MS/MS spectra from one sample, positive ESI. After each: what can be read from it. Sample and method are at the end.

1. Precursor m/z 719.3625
245.1136 100 C10H17N2O5+
443.2153 21 C19H31N4O8+
136.0758 12 C8H10NO+
199.1079 11 C9H15N2O3+
171.1134 10 C8H15N2O2+
86.0966 9 C5H12N+
425.2034 8
249.1601 8 C14H21N2O2+
181.0974 7 C9H13N2O2+
277.1554 5 C15H21N2O3+
356.1431 4
604.2943 3
158.9873 2
571.1120 2
Result: Ion C34H51N6O11+, likely [M+H]+ of C34H50N6O11; structure open. Class: Polypeptides. Retention time: 130 s.

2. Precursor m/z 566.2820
120.0809 100 C8H10N+
205.0976 47 C11H13N2O2+
243.1344 45 C11H19N2O4+
231.0972 37 C9H15N2O5+
177.1026 31 C10H13N2O+
288.1375 29
203.1027 27 C8H15N2O4+
213.0869 26 C9H13N2O4+
86.0968 25 C5H12N+
417.1783 22 C20H25N4O6+
84.0448 18 C4H6NO+
141.0662 18 C6H9N2O2+
548.2698 18 C26H38N5O8+ (H2O lost)
102.0551 16 C4H8NO2+
306.1465 15
132.1024 15 C6H14NO2+
185.0928 14 C8H13N2O3+
197.1289 14 C10H17N2O2+
Result: Ion C26H40N5O9+, likely [M+H]+ of C26H39N5O9; structure open. Class: Polypeptides. Retention time: 149 s.

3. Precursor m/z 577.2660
157.1338 100 C8H17N2O+
244.0934 79 C9H14N3O5+
86.0967 67 C5H12N+
133.0610 63 C4H9N2O3+
185.1288 49 C9H17N2O2+
261.0912 37
260.1069 34
299.0698 32
376.1175 23 C14H22N3O7S+
88.0396 22 C3H6NO2+
227.0669 18
278.1168 17
300.1564 16 C13H22N3O5+
316.0975 15
317.1822 15 C13H25N4O5+
213.0877 13
101.0713 13 C4H9N2O+
150.0585 13 C5H12NO2S+
Result: Ion C23H41N6O9S+, likely [M+H]+ of C23H40N6O9S; structure open. Retention time: 118 s.

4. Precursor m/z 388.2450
86.0967 100 C5H12N+
199.1808 51 C11H23N2O+
162.0764 43 C6H12NO4+
144.0658 21 C6H10NO3+
227.1763 13 C12H23N2O2+
275.1617 9 C12H23N2O5+
84.0810 9 C5H10N+
129.1024 8 C6H13N2O+
84.0446 7 C4H6NO+
136.0756 6 C8H10NO+
102.0552 4 C4H8NO2+
128.1070 4 C7H14NO+
87.0999 3
120.0658 2
211.2654 2
Result: Ion C18H34N3O6+, likely [M+H]+ of C18H33N3O6; structure open. Retention time: 142 s.

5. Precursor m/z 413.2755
229.1551 100 C11H21N2O3+
86.0967 31 C5H12N+
157.1338 16 C8H17N2O+
185.1286 12 C9H17N2O2+
116.0708 5 C5H10NO2+
169.0972 5 C8H13N2O2+
183.1498 3
300.1921 3
188.0708 2
Result: Ion C20H37N4O5+, likely [M+H]+ of C20H36N4O5; structure open. Class: Polypeptides. Retention time: 155 s.

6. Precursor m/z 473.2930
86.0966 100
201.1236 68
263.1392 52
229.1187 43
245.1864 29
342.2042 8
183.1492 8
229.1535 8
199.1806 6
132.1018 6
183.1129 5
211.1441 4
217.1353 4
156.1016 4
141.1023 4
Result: Unknown. Retention time: 172 s.

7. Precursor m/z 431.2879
86.0967 100 C5H12N+
159.1131 62 C7H15N2O2+
187.1078 35 C8H15N2O3+
245.1868 35 C12H25N2O3+
300.1929 12 C14H26N3O4+
201.1235 10 C9H17N2O3+
231.1711 7 C11H23N2O3+
173.1288 6 C8H17N2O2+
132.1017 5 C6H14NO2+
255.1703 5 C13H23N2O3+
275.7596 4
282.1826 4 C14H24N3O3+
367.9559 4
127.1299 3
114.0924 3
87.0556 3
103.9902 3
Result: Ion C20H39N4O6+, likely [M+H]+ of C20H38N4O6; structure open. Retention time: 160 s.

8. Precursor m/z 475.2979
86.0967 100 C5H12N+
199.1808 45 C11H23N2O+
104.0529 42 C4H10NS+
249.1270 36
227.1754 25 C12H23N2O2+
229.1553 20 C11H21N2O3+
215.1395 12 C10H19N2O3+
185.1653 10 C10H21N2O+
213.1597 10 C11H21N2O2+
120.0809 9 C8H10N+
263.1419 7 C11H23N2O3S+
233.1657 6 C14H21N2O+
169.1342 6 C9H17N2O+
217.1373 5 C10H21N2OS+
201.1249 5
136.0758 4
84.0807 4
129.1029 3
Result: Ion C22H43N4O5S+, likely [M+H]+ of C22H42N4O5S; structure open. Retention time: 166 s.

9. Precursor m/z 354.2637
106.0500 100 C3H8NO3+
95.0855 15 C7H11+
88.0394 15 C3H6NO2+
354.2653 14 C20H36NO4+ precursor
109.1012 14 C8H13+
81.0701 13 C6H9+
336.2540 12 C20H34NO3+ (H2O lost)
175.1482 7 C13H19+
231.2109 7 C17H27+
83.0856 7 C6H11+
121.1015 6 C9H13+
123.1167 6 C9H15+
107.0857 6 C8H11+
93.0703 5 C7H9+
135.1169 5 C10H15+
249.2229 5
119.0856 5 C9H11+
91.0544 4 C7H7+
Result: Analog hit: FA 18:2 amide of serine | [M+H]+ | delta -14.0157 | -CH2. Ion C20H36NO4+, neutral C20H35NO4. Most simply one CH2 fewer (demethylated form or lower homolog), position undetermined. Retention time: 291 s.

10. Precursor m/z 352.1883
86.0966 100 C5H12N+
182.0814 30 C9H12NO3+
136.0758 20 C8H10NO+
239.1029 20 C11H15N2O4+
171.1130 15 C8H15N2O2+
165.0547 11 C9H9O3+
193.0973 9 C10H13N2O2+
143.1180 8 C7H15N2O+
120.0811 6 C8H10N+
352.1834 5 C17H26N3O5+ precursor
84.0809 4
110.0713 2
129.1026 2
Result: Ion C17H26N3O5+, likely [M+H]+ of C17H25N3O5; structure open. Class: Polypeptides. Retention time: 113 s.
Candidates for C17H25N3O5 [M+H]+, with the chance of each: Leu-Gly-Tyr, CC(C)CC(N)C(=O)NCC(=O)NC(Cc1ccc(O)cc1)C(=O)O: 51%; Ile-Gly-Tyr, CCC(C)C(N)C(=O)NCC(=O)NC(Cc1ccc(O)cc1)C(=O)O: 7%; Gly-Leu-Tyr, CC(C)CC(NC(=O)CN)C(=O)NC(Cc1ccc(O)cc1)C(=O)O: 4%; other: 38%

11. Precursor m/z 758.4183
101.0235 100 C4H5O3+
145.0497 76 C6H9O4+
299.2584 72 C18H35O3+
127.0392 67 C6H7O3+
85.0286 64 C4H5O2+
119.0340 53 C4H7O4+
263.0768 39 C10H15O8+
97.0288 30 C5H5O2+
245.0659 28 C10H13O7+
109.0286 20 C6H5O2+
317.2682 14 C18H37O4+
163.0596 12 C6H11O5+
227.0552 11 C10H11O6+
561.3310 9
81.0337 8 C5H5O+
111.1167 7 C8H15+
733.0810 7
574.8782 6
Result: Ion C34H64NO17+, likely [M+NH4]+ of C34H60O17; structure open. Class: Saccharolipids. Retention time: 296 s.

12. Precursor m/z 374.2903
106.0500 100 C3H8NO3+
88.0395 20 C3H6NO2+
356.2796 12 C20H38NO4+ (H2O lost)
97.1015 4 C7H13+
338.2690 3
81.0702 3 C6H9+
135.1171 3
95.0858 3 C7H11+
83.0858 2 C6H11+
374.2917 2 C20H40NO5+ precursor
121.1014 2
Result: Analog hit: Ser-C18:0 | CCCCCCCCCCCCCCCCCC(=O)NC(CO)C(=O)O | [M+H]+ | delta +1.9793 | +O -CH2. So [M+H]+ of C20H39NO5. The scaffold is a hypothesis. Retention time: 317 s.

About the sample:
Organism or sample type: Bacillus subtilis
Mass spectrometer: Q Exactive
Preparation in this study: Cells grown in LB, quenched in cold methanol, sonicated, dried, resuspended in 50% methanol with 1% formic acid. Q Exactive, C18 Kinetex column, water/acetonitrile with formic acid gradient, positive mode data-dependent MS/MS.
Data set: Bacillus-Fungus interaction IV
Accession: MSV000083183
